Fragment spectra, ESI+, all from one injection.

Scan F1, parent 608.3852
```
87.0440 87 (C4H7O2+)
89.0594 710 (C4H9O2+)
133.0856 999 (C6H13O3+)
177.1116 622 (C8H17O4+)
221.1381 191 (C10H21O5+)
265.1650 92 (C12H25O6+)
547.3284 88
591.3586 989
592.3611 298
608.3859 655 (C26H58NO14+ (precursor))
```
Formula C26H54O14, ion [M+NH4]+. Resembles HO-PEG13-OH (OCCOCCOCCOCCOCCOCCOCCOCCOCCOCCOCCOCCOCCO) but not peak for peak; possibly an isomer. RT 2.3 min.

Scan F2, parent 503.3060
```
87.0441 109 (C4H7O2+)
89.0596 966 (C4H9O2+ from *CCOCCO)
103.0389 262
131.0679 62
133.0851 999 (C6H13O3+ from *CCOCCOCCO)
175.0952 60 (C8H15O4+)
177.1120 452 (C8H17O4+ from *CCOCCOCCOCCO)
191.0910 74
221.1382 63 (C10H21O5+ from *CCOCCOCCOCCOCCO)
503.3040 82 (C22H47O12+ (precursor))
```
Neutral formula C22H46O12 ([M+H]+); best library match undecaethylene glycol, SMILES OCCOCCOCCOCCOCCOCCOCCOCCOCCOCCOCCO. RT 1.8 min.

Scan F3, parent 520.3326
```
87.0429 66 (C4H7O2+)
89.0592 648 (C4H9O2+)
133.0854 999 (C6H13O3+)
134.0903 85
177.1118 498 (C8H17O4+)
221.1368 124 (C10H21O5+)
265.1631 75
503.3061 790 (C22H47O12+)
504.3117 175
520.3310 217 (C22H50NO12+ (precursor))
```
Tentative: undecaethylene glycol (C22H46O12, [M+NH4]+), OCCOCCOCCOCCOCCOCCOCCOCCOCCOCCOCCO, or a close isomer. RT 1.8 min.

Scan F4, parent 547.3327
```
87.0440 78 (C4H7O2+)
89.0597 843 (C4H9O2+)
103.0390 234 (C4H7O3+)
133.0855 999 (C6H13O3+)
147.0647 77 (C6H11O4+)
177.1118 446 (C8H17O4+)
191.0906 93 (C8H15O5+)
221.1373 90 (C10H21O5+)
235.1167 72 (C10H19O6+)
547.3334 100 (C24H51O13+ (precursor))
```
The ion is C24H51O13+. Class: Organooxygen compounds. Confidence 0.99. RT 2.2 min.

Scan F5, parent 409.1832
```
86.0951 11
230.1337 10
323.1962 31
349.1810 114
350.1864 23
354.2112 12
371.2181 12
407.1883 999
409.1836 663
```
Unassigned. RT 0.7 min.

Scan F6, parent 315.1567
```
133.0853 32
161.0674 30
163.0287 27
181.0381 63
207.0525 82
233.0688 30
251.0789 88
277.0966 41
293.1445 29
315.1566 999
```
No annotation. RT 2.3 min.

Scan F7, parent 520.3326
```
89.0597 703 (C4H9O2+)
133.0856 999 (C6H13O3+)
177.1121 711 (C8H17O4+)
221.1377 286 (C10H21O5+)
265.1640 86
459.2837 113
503.3063 832 (C22H47O12+)
504.3094 142
517.2262 158
520.3317 259 (C22H50NO12+ (precursor))
```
Level 3: C22H46O12 | [M+NH4]+ | undecaethylene glycol or isomer | OCCOCCOCCOCCOCCOCCOCCOCCOCCOCCOCCO. RT 1.6 min.

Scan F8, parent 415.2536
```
87.0427 46
89.0595 999 (C4H9O2+ from *CCOCCO)
107.0697 50 (C4H11O3+ from *OCCOCCO)
131.0704 35 (C6H11O3+)
133.0858 945 (C6H13O3+ from *CCOCCOCCO)
134.0897 49
177.1116 346 (C8H17O4+ from *CCOCCOCCOCCO)
221.1353 55
283.1759 31
415.2529 210 (C18H39O10+ (precursor))
```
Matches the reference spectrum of Nonaethylene glycol. Formula C18H38O10, ion [M+H]+, structure OCCOCCOCCOCCOCCOCCOCCOCCOCCO. RT 0.9 min.

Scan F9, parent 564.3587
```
87.0428 83 (C4H7O2+)
89.0592 895 (C4H9O2+)
133.0860 999 (C6H13O3+)
177.1119 542 (C8H17O4+)
221.1365 219
265.1641 104 (C12H25O6+)
283.1791 83
547.3327 897 (C24H51O13+)
548.3361 248
564.3567 341 (C24H54NO13+ (precursor))
```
Tentative: dodecaethylene glycol (C24H50O13, [M+NH4]+), OCCOCCOCCOCCOCCOCCOCCOCCOCCOCCOCCOCCO, or a close isomer. RT 2.1 min.

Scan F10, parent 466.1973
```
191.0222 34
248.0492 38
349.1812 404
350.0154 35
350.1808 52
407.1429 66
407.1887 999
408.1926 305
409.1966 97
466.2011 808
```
No annotation. RT 1.0 min.

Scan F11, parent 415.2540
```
87.0445 58 (C4H7O2+)
89.0595 999 (C4H9O2+ from *CCOCCO)
103.0384 43
131.0701 51 (C6H11O3+)
133.0855 960 (C6H13O3+ from *CCOCCOCCO)
134.0887 62
177.1114 433 (C8H17O4+ from *CCOCCOCCOCCO)
221.1366 47
371.2287 47
415.2543 209 (C18H39O10+ (precursor))
```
C18H38O10, seen as [M+H]+. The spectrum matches Nonaethylene glycol, OCCOCCOCCOCCOCCOCCOCCOCCOCCO (MSI level 2). A positional isomer or stereoisomer could give the same spectrum. RT 0.9 min.

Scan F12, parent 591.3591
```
87.0442 134 (C4H7O2+)
89.0596 867 (C4H9O2+)
103.0389 389
133.0858 999 (C6H13O3+)
177.1115 444 (C8H17O4+)
191.0916 108
221.1362 86
235.1161 105
575.2902 117
591.3537 155 (C26H55O14+ (precursor))
```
[M+H]+ of C26H54O14. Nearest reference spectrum HO-PEG13-OH, OCCOCCOCCOCCOCCOCCOCCOCCOCCOCCOCCOCCOCCO; the fit is partial, so an isomer is as likely. RT 2.3 min.

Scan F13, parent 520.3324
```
87.0440 80 (C4H7O2+)
89.0594 781 (C4H9O2+)
133.0850 999 (C6H13O3+)
134.0890 85
177.1117 693 (C8H17O4+)
221.1380 182 (C10H21O5+)
459.2782 79
503.3050 868 (C22H47O12+)
504.3081 184
520.3312 223 (C22H50NO12+ (precursor))
```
Level 3: C22H46O12 | [M+NH4]+ | undecaethylene glycol or isomer | C(COCCOCCO)OCCOCCOCCOCCOCCOCCOCCOCCO. RT 1.8 min.

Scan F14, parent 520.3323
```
89.0592 930 (C4H9O2+)
133.0855 999 (C6H13O3+)
177.1113 627 (C8H17O4+)
221.1362 167
265.1631 100
283.1754 58
459.2772 90
503.3051 789 (C22H47O12+)
504.3089 147
520.3312 255 (C22H50NO12+ (precursor))
```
Tentative: undecaethylene glycol (C22H46O12, [M+NH4]+), C(O)COCCOCCOCCOCCOCCOCCOCCOCCOCCOCCO, or a close isomer. RT 1.9 min.

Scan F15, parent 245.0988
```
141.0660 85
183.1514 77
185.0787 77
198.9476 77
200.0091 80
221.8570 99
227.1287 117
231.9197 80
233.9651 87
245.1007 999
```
Not annotated. RT 1.5 min.

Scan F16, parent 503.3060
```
87.0436 108 (C4H7O2+)
89.0592 999 (C4H9O2+)
103.0382 422
133.0853 772 (C6H13O3+)
134.0881 65
147.0639 62
177.1119 373 (C8H17O4+)
235.1128 73
441.2299 63
503.3056 74 (C22H47O12+ (precursor))
```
Formula C22H46O12, ion [M+H]+. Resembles undecaethylene glycol (OCCOCCOCCOCCOCCOCCOCCOCCOCCOCCOCCO) but not peak for peak; possibly an isomer. RT 1.7 min.

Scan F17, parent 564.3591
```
87.0448 126 (C4H7O2+)
89.0593 683 (C4H9O2+)
90.0632 118
133.0854 999 (C6H13O3+)
177.1122 490 (C8H17O4+)
221.1378 152 (C10H21O5+)
547.3319 927 (C24H51O13+)
548.3394 158
561.2535 89
564.3541 390 (C24H54NO13+ (precursor))
```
C24H50O13, [M+NH4]+: dodecaethylene glycol or an isomer (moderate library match). OCCOCCOCCOCCOCCOCCOCCOCCOCCOCCOCCOCCO. RT 2.2 min.

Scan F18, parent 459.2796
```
87.0433 70 (C4H7O2+)
89.0595 889 (C4H9O2+)
103.0387 241
133.0854 999 (C6H13O3+)
134.0887 48
147.0660 51
177.1114 406 (C8H17O4+)
221.1362 70
235.1160 53
459.2798 146 (C20H43O11+ (precursor))
```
Tentative: decaethylene glycol (C20H42O11, [M+H]+), OCCOCCOCCOCCOCCOCCOCCOCCOCCOCCO, or a close isomer. RT 1.2 min.

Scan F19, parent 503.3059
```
87.0451 101
89.0597 994 (C4H9O2+ from *CCOCCO)
103.0396 281 (C4H7O3+)
131.0707 59 (C6H11O3+)
133.0858 999 (C6H13O3+ from *CCOCCOCCO)
134.0901 49
147.0645 59 (C6H11O4+)
177.1138 460
221.1373 65 (C10H21O5+ from *CCOCCOCCOCCOCCO)
487.2453 58
```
Best structure, with high confidence: undecaethylene glycol, OCCOCCOCCOCCOCCOCCOCCOCCOCCOCCOCCO (C22H46O12, [M+H]+). Confidence 0.93. RT 1.8 min.
Chance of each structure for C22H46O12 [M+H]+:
- undecaethylene glycol, OCCOCCOCCOCCOCCOCCOCCOCCOCCOCCOCCO, p=93%
- not listed, p=7%

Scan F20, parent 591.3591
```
87.0441 103 (C4H7O2+)
89.0597 939 (C4H9O2+ from *CCOCCO)
131.0698 55 (C6H11O3+)
133.0854 999 (C6H13O3+ from *CCOCCOCCO)
134.0889 63
175.0964 59 (C8H15O4+)
177.1119 475 (C8H17O4+ from *CCOCCOCCOCCO)
221.1380 117 (C10H21O5+ from *CCOCCOCCOCCOCCO)
265.1651 59 (C12H25O6+ from *CCOCCOCCOCCOCCOCCO)
591.3572 155 (C26H55O14+ (precursor))
```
Neutral formula C26H54O14 ([M+H]+); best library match HO-PEG13-OH, SMILES OCCOCCOCCOCCOCCOCCOCCOCCOCCOCCOCCOCCOCCO. RT 2.3 min.

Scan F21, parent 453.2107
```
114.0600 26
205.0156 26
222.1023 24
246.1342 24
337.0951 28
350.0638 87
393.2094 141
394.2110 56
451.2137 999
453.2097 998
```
Not annotated. RT 0.8 min.

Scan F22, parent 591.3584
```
87.0438 113 (C4H7O2+)
89.0595 867 (C4H9O2+ from *CCOCCO)
103.0386 41
131.0701 59 (C6H11O3+)
133.0855 999 (C6H13O3+ from *CCOCCOCCO)
134.0894 50
175.0958 47 (C8H15O4+)
177.1118 481 (C8H17O4+ from *CCOCCOCCOCCO)
221.1371 116 (C10H21O5+ from *CCOCCOCCOCCOCCO)
591.3568 157 (C26H55O14+ (precursor))
```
HO-PEG13-OH, C26H54O14, [M+H]+, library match (level 2). SMILES OCCOCCOCCOCCOCCOCCOCCOCCOCCOCCOCCOCCOCCO. RT 2.3 min.

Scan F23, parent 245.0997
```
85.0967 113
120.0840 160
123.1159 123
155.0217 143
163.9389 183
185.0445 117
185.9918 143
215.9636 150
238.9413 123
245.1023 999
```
No confident match or formula. RT 1.5 min.

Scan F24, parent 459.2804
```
87.0433 145 (C4H7O2+)
89.0594 999 (C4H9O2+)
90.0603 68
107.0705 96 (C4H11O3+)
133.0857 980 (C6H13O3+)
134.0907 62
177.1118 353 (C8H17O4+)
178.1111 64
221.1371 120 (C10H21O5+)
459.2794 144 (C20H43O11+ (precursor))
```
Level 3: C20H42O11 | [M+H]+ | decaethylene glycol or isomer | OCCOCCOCCOCCOCCOCCOCCOCCOCCOCCO. RT 1.7 min.

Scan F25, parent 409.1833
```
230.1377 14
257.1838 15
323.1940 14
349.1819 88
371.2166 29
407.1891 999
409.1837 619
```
Unknown. RT 0.7 min.

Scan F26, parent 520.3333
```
89.0593 719 (C4H9O2+)
133.0854 999 (C6H13O3+)
175.0953 64 (C8H15O4+)
177.1116 660 (C8H17O4+)
221.1386 162 (C10H21O5+)
283.1743 68
459.2765 74
503.3052 746 (C22H47O12+)
504.3090 172
520.3331 214 (C22H50NO12+ (precursor))
```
Level 3: C22H46O12 | [M+NH4]+ | undecaethylene glycol or isomer | OCCOCCOCCOCCOCCOCCOCCOCCOCCOCCOCCO. RT 1.8 min.

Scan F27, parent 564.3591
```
87.0441 147 (C4H7O2+)
89.0594 904 (C4H9O2+)
131.0686 93
133.0857 999 (C6H13O3+)
134.0884 77
177.1116 653 (C8H17O4+)
221.1363 208
547.3325 946 (C24H51O13+)
548.3351 208
564.3577 442 (C24H54NO13+ (precursor))
```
Formula C24H50O13, ion [M+NH4]+. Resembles dodecaethylene glycol (OCCOCCOCCOCCOCCOCCOCCOCCOCCOCCOCCOCCO) but not peak for peak; possibly an isomer. RT 2.2 min.

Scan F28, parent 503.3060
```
87.0438 59 (C4H7O2+)
89.0595 898 (C4H9O2+ from *CCOCCO)
90.0623 52
107.0697 36 (C4H11O3+ from *OCCOCCO)
131.0696 40 (C6H11O3+)
133.0854 999 (C6H13O3+ from *CCOCCOCCO)
134.0891 59
177.1116 385 (C8H17O4+ from *CCOCCOCCOCCO)
221.1387 71 (C10H21O5+ from *CCOCCOCCOCCOCCO)
503.3083 79 (C22H47O12+ (precursor))
```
[M+H]+ of undecaethylene glycol (C22H46O12); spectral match. OCCOCCOCCOCCOCCOCCOCCOCCOCCOCCOCCO. RT 2.0 min.

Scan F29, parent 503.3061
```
87.0437 81 (C4H7O2+)
89.0596 884 (C4H9O2+ from *CCOCCO)
90.0625 40
131.0703 49 (C6H11O3+)
133.0853 999 (C6H13O3+ from *CCOCCOCCO)
134.0885 59
175.0962 35 (C8H15O4+)
177.1116 378 (C8H17O4+ from *CCOCCOCCOCCO)
221.1382 82 (C10H21O5+ from *CCOCCOCCOCCOCCO)
503.3065 113 (C22H47O12+ (precursor))
```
C22H46O12, seen as [M+H]+. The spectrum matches undecaethylene glycol, OCCOCCOCCOCCOCCOCCOCCOCCOCCOCCOCCO (MSI level 2). RT 2.0 min.

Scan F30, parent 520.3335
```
89.0600 860 (C4H9O2+)
133.0874 740
177.1106 668
221.1374 293 (C10H21O5+)
309.1918 257
371.2248 192 (C16H35O9+)
459.2756 197
503.3052 999 (C22H47O12+)
504.3026 252
520.3397 185
```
The ion is C22H50NO12+. Class: Organooxygen compounds. Confidence 0.90. RT 1.0 min.

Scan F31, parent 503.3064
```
87.0425 69
89.0597 954 (C4H9O2+)
103.0390 449
133.0860 999 (C6H13O3+)
175.0954 63 (C8H15O4+)
177.1117 351 (C8H17O4+)
221.1406 79
235.1147 70
487.2506 82
503.3041 116 (C22H47O12+ (precursor))
```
Level 3: C22H46O12 | [M+H]+ | undecaethylene glycol or isomer | OCCOCCOCCOCCOCCOCCOCCOCCOCCOCCOCCO. RT 1.8 min.

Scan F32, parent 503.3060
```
87.0435 59 (C4H7O2+)
89.0596 899 (C4H9O2+ from *CCOCCO)
107.0694 55 (C4H11O3+ from *OCCOCCO)
131.0704 52 (C6H11O3+)
133.0854 999 (C6H13O3+ from *CCOCCOCCO)
134.0894 56
175.0952 31 (C8H15O4+)
177.1116 402 (C8H17O4+ from *CCOCCOCCOCCO)
221.1380 75 (C10H21O5+ from *CCOCCOCCOCCOCCO)
503.3063 107 (C22H47O12+ (precursor))
```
Putatively undecaethylene glycol (C22H46O12, [M+H]+): OCCOCCOCCOCCOCCOCCOCCOCCOCCOCCOCCO. RT 2.0 min.

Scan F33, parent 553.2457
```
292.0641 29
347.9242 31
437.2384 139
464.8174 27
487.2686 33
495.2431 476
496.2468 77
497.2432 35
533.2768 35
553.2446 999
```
Unassigned. RT 2.0 min.

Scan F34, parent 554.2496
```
115.9599 20
414.7463 24
437.2345 232 (C25H30FN4O2+)
438.2405 67
495.1388 21
495.2418 999 (C27H31F2N5O2+•)
496.2453 208
497.2402 44
513.1862 25
554.2479 976 (C28H31F3N7O2+ (precursor))
```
Best formula C28H30F3N7O2 as [M+H]+; not identified further. RT 2.2 min.

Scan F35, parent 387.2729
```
93.0675 31
178.1185 161
179.1186 54
197.1320 31
205.1313 999 (C10H18N2NaO+)
206.1361 191
209.1416 31
211.0301 36
223.1385 34
278.0981 32
```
The ion is C20H36N4NaO2+. Confidence 0.98. RT 1.6 min.

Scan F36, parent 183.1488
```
85.0659 72
97.9683 74
113.9644 86
131.9733 81
141.9576 109
156.1374 999 (C9H18NO+)
157.1425 49
159.9688 195
177.9787 36
183.1479 350 (C10H19N2O+ (precursor))
```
C10H19N2O+; most likely C10H18N2O as [M+H]+. No structure assigned. Confidence 0.92. RT 1.6 min.

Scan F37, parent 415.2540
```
87.0444 40 (C4H7O2+)
89.0596 979 (C4H9O2+ from *CCOCCO)
90.0633 40
103.0383 64
107.0700 52 (C4H11O3+ from *OCCOCCO)
133.0854 999 (C6H13O3+ from *CCOCCOCCO)
134.0887 58
177.1116 373 (C8H17O4+ from *CCOCCOCCOCCO)
221.1384 76 (C10H21O5+ from *CCOCCOCCOCCOCCO)
415.2523 172 (C18H39O10+ (precursor))
```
Putatively Nonaethylene glycol (C18H38O10, [M+H]+): OCCOCCOCCOCCOCCOCCOCCOCCOCCO. RT 0.9 min.

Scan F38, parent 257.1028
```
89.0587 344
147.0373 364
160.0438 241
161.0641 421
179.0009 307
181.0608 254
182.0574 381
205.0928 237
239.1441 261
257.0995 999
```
No confident match or formula. RT 1.5 min.

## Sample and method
Organism: Homo sapiens
Mass spectrometer: maXis
Study design: Fecal swab extracts from citizen-science participants were profiled by untargeted LC-MS/MS. The design compares people who reported no antibiotic use in the past year with those who used antibiotics recently.
Extract: 90% ethanol
Method: RP C18 LC-MS/MS positive, maXis qTOF
Material: feces (swab extract)
Project: AMG 500 antibiotics 09222016
